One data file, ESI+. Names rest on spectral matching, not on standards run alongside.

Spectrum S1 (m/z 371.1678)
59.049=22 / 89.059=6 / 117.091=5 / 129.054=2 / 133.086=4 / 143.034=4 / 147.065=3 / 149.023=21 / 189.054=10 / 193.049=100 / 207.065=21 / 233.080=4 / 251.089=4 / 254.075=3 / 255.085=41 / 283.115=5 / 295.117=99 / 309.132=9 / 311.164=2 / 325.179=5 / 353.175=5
C18H27O8+; most likely C18H26O8 as [M+H]+. No structure assigned. Class: Benzene and substituted derivatives. Observed at 584 s.
Annotated peaks: 59.049 = C3H7O+ | 89.059 = C4H9O2+ | 117.091 = C6H13O2+ | 143.034 = C6H7O4+ | 149.023 = C8H5O3+ | 189.054 = C11H9O3+ | 193.049 = C10H9O4+ | 207.065 = C11H11O4+ | 255.085 = C12H15O6+ | 295.117 = C15H19O6+ (loss of C3H8O2) | 309.132 = C16H21O6+ (loss of C2H6O2)

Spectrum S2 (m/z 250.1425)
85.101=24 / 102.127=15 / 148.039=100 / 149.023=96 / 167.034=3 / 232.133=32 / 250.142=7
Ion formula C14H20NO3+; adduct and structure open. Class: Benzene and substituted derivatives. Observed at 589 s.
Annotated peaks: 85.101 = C6H13+ | 102.127 = C6H16N+ | 148.039 = C8H6NO2+ | 149.023 = C8H5O3+ | 232.133 = C14H18NO2+ (loss of H2O) | 250.142 = C14H20NO3+ (precursor)

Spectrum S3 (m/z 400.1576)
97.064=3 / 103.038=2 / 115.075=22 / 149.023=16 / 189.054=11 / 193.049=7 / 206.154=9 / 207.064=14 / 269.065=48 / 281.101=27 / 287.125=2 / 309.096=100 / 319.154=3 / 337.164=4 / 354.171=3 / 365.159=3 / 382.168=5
C18H26NO9+; most likely C18H22O9 as [M+NH4]+. No structure assigned. Class: Benzene and substituted derivatives. Observed at 597 s.
Annotated peaks: 115.075 = C6H11O2+ | 149.023 = C8H5O3+ | 189.054 = C11H9O3+ | 193.049 = C10H9O4+ | 206.154 = C13H20NO+ | 207.064 = C11H11O4+ | 269.065 = C12H13O7+ | 281.101 = C14H17O6+ | 309.096 = C15H17O7+ (loss of C3H9NO2)

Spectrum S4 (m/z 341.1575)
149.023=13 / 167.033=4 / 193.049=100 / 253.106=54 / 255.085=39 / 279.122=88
Ion formula C17H25O7+; adduct and structure open. Class: Benzene and substituted derivatives. Observed at 608 s.
Annotated peaks: 149.023 = C8H5O3+ | 167.033 = C8H7O4+ | 193.049 = C10H9O4+ | 253.106 = C13H17O5+ (loss of C4H8O2) | 255.085 = C12H15O6+ (loss of C5H10O) | 279.122 = C15H19O5+ (loss of C2H6O2)

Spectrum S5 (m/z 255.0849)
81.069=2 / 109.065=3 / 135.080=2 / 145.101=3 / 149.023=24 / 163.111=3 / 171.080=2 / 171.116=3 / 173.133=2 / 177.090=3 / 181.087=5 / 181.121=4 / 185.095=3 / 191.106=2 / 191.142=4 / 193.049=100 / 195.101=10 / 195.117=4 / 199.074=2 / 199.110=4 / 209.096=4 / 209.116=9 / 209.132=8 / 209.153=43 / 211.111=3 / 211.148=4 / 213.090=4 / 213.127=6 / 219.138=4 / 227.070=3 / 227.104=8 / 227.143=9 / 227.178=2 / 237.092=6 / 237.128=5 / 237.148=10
C12H15O6+; most likely C12H14O6 as [M+H]+. No structure assigned. Class: Benzene and substituted derivatives. Observed at 614 s.
Annotated peaks: 149.023 = C8H5O3+ | 193.049 = C10H9O4+ (loss of C2H6O2)
Chance of each structure for C12H14O6 [M+H]+: Bis(2-Hydroxyethyl) terephthalate, O=C(OCCO)c1ccc(C(=O)OCCO)cc1 0.13 | bis(2-hydroxyethyl) benzene-1,2-dicarboxylate, O=C(OCCO)c1ccccc1C(=O)OCCO 0.13 | something else 0.74

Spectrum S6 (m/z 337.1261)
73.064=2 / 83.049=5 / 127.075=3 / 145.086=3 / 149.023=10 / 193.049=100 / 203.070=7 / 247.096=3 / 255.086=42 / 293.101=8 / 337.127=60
Tentative composition C17H21O7+. Observed at 617 s.
Annotated peaks: 83.049 = C5H7O+ | 149.023 = C8H5O3+ | 193.049 = C10H9O4+ | 203.070 = C12H11O3+ | 255.086 = C12H15O6+ (loss of C5H6O) | 293.101 = C15H17O6+ (loss of C2H4O) | 337.127 = C17H21O7+ (precursor)

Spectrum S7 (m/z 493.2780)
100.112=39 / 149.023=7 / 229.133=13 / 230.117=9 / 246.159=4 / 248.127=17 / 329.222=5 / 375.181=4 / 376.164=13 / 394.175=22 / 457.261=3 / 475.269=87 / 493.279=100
C28H37N4O4+; most likely C28H36N4O4 as [M+H]+. No structure assigned. Class: Benzene and substituted derivatives. Observed at 618 s.
Annotated peaks: 100.112 = C6H14N+ | 149.023 = C8H5O3+ | 229.133 = C14H17N2O+ | 230.117 = C14H16NO2+ | 246.159 = C14H20N3O+ | 248.127 = C14H18NO3+ | 329.222 = C20H29N2O2+ | 375.181 = C22H23N4O2+ | 376.164 = C22H22N3O3+ | 394.175 = C22H24N3O4+ (loss of C6H13N) | 475.269 = C28H35N4O3+ (loss of H2O) | 493.279 = C28H37N4O4+ (precursor)
Chance of each structure for C28H36N4O4 [M+H]+: O=C1NCCCCCCNC(=O)c2cccc(c2)C(=O)NCCCCCCNC(=O)c2cccc1c2 0.22 | O=C1NCCCCCCNC(=O)c2ccc(cc2)C(=O)NCCCCCCNC(=O)c2ccc1cc2 0.06 | something else 0.72

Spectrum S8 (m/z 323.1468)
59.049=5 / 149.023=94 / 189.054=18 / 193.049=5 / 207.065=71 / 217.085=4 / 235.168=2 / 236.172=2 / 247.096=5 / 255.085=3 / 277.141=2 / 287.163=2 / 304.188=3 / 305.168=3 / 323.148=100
Ion formula C17H23O6+; adduct and structure open. Class: Benzene and substituted derivatives. Observed at 623 s.
Annotated peaks: 59.049 = C3H7O+ | 149.023 = C8H5O3+ | 189.054 = C11H9O3+ | 193.049 = C10H9O4+ | 207.065 = C11H11O4+ | 217.085 = C13H13O3+ | 247.096 = C14H15O4+ (loss of C3H8O2) | 323.148 = C17H23O6+ (precursor)

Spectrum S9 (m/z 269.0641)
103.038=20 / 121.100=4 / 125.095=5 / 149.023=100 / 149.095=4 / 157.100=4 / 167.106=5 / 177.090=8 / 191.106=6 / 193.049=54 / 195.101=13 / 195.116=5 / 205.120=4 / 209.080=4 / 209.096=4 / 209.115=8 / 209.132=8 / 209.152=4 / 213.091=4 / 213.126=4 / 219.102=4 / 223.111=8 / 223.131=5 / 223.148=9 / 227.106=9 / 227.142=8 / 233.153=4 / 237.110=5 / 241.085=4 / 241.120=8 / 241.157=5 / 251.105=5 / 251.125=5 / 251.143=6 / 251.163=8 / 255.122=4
C12H13O7+; most likely C12H12O7 as [M+H]+. No structure assigned. Observed at 629 s.
Annotated peaks: 103.038 = C4H7O3+ | 149.023 = C8H5O3+ | 193.049 = C10H9O4+ (loss of C2H4O3)

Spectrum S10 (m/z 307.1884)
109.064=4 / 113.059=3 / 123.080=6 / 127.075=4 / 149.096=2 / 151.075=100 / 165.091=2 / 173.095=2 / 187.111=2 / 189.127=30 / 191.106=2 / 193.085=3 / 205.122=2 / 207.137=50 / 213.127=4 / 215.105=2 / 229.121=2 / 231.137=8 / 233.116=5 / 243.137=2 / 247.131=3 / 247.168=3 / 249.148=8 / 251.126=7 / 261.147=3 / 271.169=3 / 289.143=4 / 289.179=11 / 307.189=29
Ion formula C18H27O4+; adduct and structure open. Observed at 631 s.
Annotated peaks: 123.080 = C8H11O+ | 127.075 = C7H11O2+ | 151.075 = C9H11O2+ | 189.127 = C13H17O+ | 207.137 = C13H19O2+ | 231.137 = C15H19O2+ (loss of C3H8O2) | 233.116 = C14H17O3+ (loss of C4H10O) | 249.148 = C15H21O3+ (loss of C3H6O) | 251.126 = C14H19O4+ (loss of C4H8) | 289.179 = C18H25O3+ (loss of H2O) | 307.189 = C18H27O4+ (precursor)

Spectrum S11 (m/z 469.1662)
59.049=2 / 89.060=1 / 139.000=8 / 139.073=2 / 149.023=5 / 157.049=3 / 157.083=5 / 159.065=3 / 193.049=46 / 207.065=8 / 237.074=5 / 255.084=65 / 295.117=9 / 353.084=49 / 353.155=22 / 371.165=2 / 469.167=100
C20H30NaO11+; most likely C20H30O11 as [M+Na]+. No structure assigned. Class: Carboxylic acids and derivatives. Observed at 648 s.
Annotated peaks: 139.000 = C4H4NaO4+ | 149.023 = C8H5O3+ | 157.083 = C6H14NaO3+ | 193.049 = C10H9O4+ | 207.065 = C11H11O4+ | 255.084 = C10H16NaO6+ | 295.117 = C15H19O6+ | 353.084 = C14H18NaO9+ | 353.155 = C16H26NaO7+ | 469.167 = C20H30NaO11+ (precursor)

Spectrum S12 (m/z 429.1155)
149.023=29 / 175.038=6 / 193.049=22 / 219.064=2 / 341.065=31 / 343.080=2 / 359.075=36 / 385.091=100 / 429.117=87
Ion formula C22H21O9+; adduct and structure open. Class: Carboxylic acids and derivatives. Observed at 655 s.
Annotated peaks: 149.023 = C8H5O3+ | 175.038 = C10H7O3+ | 193.049 = C10H9O4+ | 341.065 = C18H13O7+ (loss of C4H8O2) | 359.075 = C18H15O8+ (loss of C4H6O) | 385.091 = C20H17O8+ (loss of C2H4O) | 429.117 = C22H21O9+ (precursor)

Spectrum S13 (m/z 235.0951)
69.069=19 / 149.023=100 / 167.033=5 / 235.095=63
Ion formula C13H15O4+; adduct and structure open. Observed at 655 s.
Annotated peaks: 69.069 = C5H9+ | 149.023 = C8H5O3+ (loss of C5H10O) | 167.033 = C8H7O4+ (loss of C5H8) | 235.095 = C13H15O4+ (precursor)

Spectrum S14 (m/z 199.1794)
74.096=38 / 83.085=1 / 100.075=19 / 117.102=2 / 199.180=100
C11H23N2O+; most likely C11H22N2O as [M+H]+. No structure assigned. Class: Organic carbonic acids and derivatives. Observed at 657 s.
Annotated peaks: 74.096 = C4H12N+ | 100.075 = C5H10NO+ (loss of C6H13N) | 117.102 = C5H13N2O+ (loss of C6H10) | 199.180 = C11H23N2O+ (precursor)
Chance of each structure for C11H22N2O [M+H]+: 3-cyclohexyl-1,1-diethylurea, CCN(CC)C(=O)NC1CCCCC1 0.20 | something else 0.80

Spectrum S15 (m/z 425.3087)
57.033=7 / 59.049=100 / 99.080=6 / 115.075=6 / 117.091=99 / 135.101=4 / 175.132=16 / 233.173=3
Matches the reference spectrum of PPG (7). Formula C21H44O8, ion [M+H]+, structure CC(O)COC(C)COC(C)COC(C)COC(C)COC(C)COC(C)CO. Compound class: Organooxygen compounds. Observed at 664 s.
Annotated peaks: 57.033 = C3H5O+ | 59.049 = C3H7O+ | 99.080 = C6H11O+ | 115.075 = C6H11O2+ | 117.091 = C6H13O2+ | 175.132 = C9H19O3+ | 233.173 = C12H25O4+

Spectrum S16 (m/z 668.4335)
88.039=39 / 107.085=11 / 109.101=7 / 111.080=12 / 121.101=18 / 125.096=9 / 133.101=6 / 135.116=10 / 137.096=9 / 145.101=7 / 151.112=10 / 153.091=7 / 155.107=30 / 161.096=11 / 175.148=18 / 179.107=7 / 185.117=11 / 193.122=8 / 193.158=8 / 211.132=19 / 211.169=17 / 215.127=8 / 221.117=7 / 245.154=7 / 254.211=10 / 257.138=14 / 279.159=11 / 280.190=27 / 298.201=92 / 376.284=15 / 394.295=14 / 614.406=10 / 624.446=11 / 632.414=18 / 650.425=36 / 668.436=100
Ion formula C36H62NO10+; adduct and structure open. Observed at 665 s.
Annotated peaks: 88.039 = C3H6NO2+ | 107.085 = C8H11+ | 109.101 = C8H13+ | 111.080 = C7H11O+ | 121.101 = C9H13+ | 125.096 = C8H13O+ | 133.101 = C10H13+ | 135.116 = C10H15+ | 137.096 = C9H13O+ | 145.101 = C11H13+ | 151.112 = C10H15O+ | 153.091 = C9H13O2+ | 155.107 = C9H15O2+ | 161.096 = C11H13O+ | 175.148 = C13H19+ | 179.107 = C11H15O2+ | 185.117 = C10H17O3+ | 193.122 = C12H17O2+ | 193.158 = C13H21O+ | 211.132 = C12H19O3+ | 211.169 = C13H23O2+ | 215.127 = C11H19O4+ | 221.117 = C13H17O3+ | 254.211 = C15H28NO2+ | 257.138 = C13H21O5+ | 280.190 = C16H26NO3+ | 298.201 = C16H28NO4+ | 624.446 = C35H62NO8+ (loss of CO2) | 632.414 = C36H58NO8+ (loss of 2 H2O) | 650.425 = C36H60NO9+ (loss of H2O) | 668.436 = C36H62NO10+ (precursor)

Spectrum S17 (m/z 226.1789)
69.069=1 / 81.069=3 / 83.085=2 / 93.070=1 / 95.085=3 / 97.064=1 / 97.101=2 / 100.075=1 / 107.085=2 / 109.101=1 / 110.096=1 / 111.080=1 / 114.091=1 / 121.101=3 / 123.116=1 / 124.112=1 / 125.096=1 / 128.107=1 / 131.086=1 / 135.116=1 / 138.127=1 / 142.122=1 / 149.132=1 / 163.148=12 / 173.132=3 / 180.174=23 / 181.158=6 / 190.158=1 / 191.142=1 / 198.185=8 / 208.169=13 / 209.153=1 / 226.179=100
Ion formula C13H24NO2+; adduct and structure open. Observed at 666 s.
Annotated peaks: 81.069 = C6H9+ | 83.085 = C6H11+ | 93.070 = C7H9+ | 95.085 = C7H11+ | 97.101 = C7H13+ | 107.085 = C8H11+ | 111.080 = C7H11O+ | 114.091 = C6H12NO+ | 121.101 = C9H13+ | 124.112 = C8H14N+ | 125.096 = C8H13O+ | 138.127 = C9H16N+ (loss of C4H8O2) | 163.148 = C12H19+ (loss of CH5NO2) | 173.132 = C13H17+ (loss of 2 H2O + NH3) | 180.174 = C12H22N+ (loss of CH2O2) | 181.158 = C12H21O+ (loss of CH3NO) | 190.158 = C13H20N+ (loss of 2 H2O) | 198.185 = C12H24NO+ (loss of CO) | 208.169 = C13H22NO+ (loss of H2O) | 209.153 = C13H21O2+ (loss of NH3) | 226.179 = C13H24NO2+ (precursor)

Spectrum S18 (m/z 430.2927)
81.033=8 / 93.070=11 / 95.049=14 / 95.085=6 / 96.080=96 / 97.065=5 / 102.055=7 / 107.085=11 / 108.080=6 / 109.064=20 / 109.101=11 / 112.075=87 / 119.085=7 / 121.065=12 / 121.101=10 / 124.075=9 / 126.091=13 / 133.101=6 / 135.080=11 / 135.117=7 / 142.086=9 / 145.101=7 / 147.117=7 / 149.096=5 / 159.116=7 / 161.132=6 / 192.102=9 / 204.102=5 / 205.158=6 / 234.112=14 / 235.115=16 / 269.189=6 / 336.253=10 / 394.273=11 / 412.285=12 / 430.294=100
Ion formula C26H40NO4+; adduct and structure open. Observed at 667 s.
Annotated peaks: 81.033 = C5H5O+ | 93.070 = C7H9+ | 95.049 = C6H7O+ | 95.085 = C7H11+ | 96.080 = C6H10N+ | 97.065 = C6H9O+ | 102.055 = C4H8NO2+ | 107.085 = C8H11+ | 108.080 = C7H10N+ | 109.064 = C7H9O+ | 109.101 = C8H13+ | 112.075 = C6H10NO+ | 119.085 = C9H11+ | 121.065 = C8H9O+ | 121.101 = C9H13+ | 124.075 = C7H10NO+ | 126.091 = C7H12NO+ | 133.101 = C10H13+ | 135.080 = C9H11O+ | 135.117 = C10H15+ | 142.086 = C7H12NO2+ | 145.101 = C11H13+ | 147.117 = C11H15+ | 149.096 = C10H13O+ | 159.116 = C12H15+ | 161.132 = C12H17+ | 192.102 = C11H14NO2+ | 205.158 = C14H21O+ | 234.112 = C13H16NO3+ | 269.189 = C19H25O+ | 336.253 = C20H34NO3+ (loss of C6H6O) | 394.273 = C26H36NO2+ (loss of 2 H2O) | 430.294 = C26H40NO4+ (precursor)

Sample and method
Source given for the study: environmental samples
MS platform: LTQ Orbitrap Elite
Extract: solid phase extraction, PPL 200 mg
Material: bulk seawater dissolved organic matter
Dataset: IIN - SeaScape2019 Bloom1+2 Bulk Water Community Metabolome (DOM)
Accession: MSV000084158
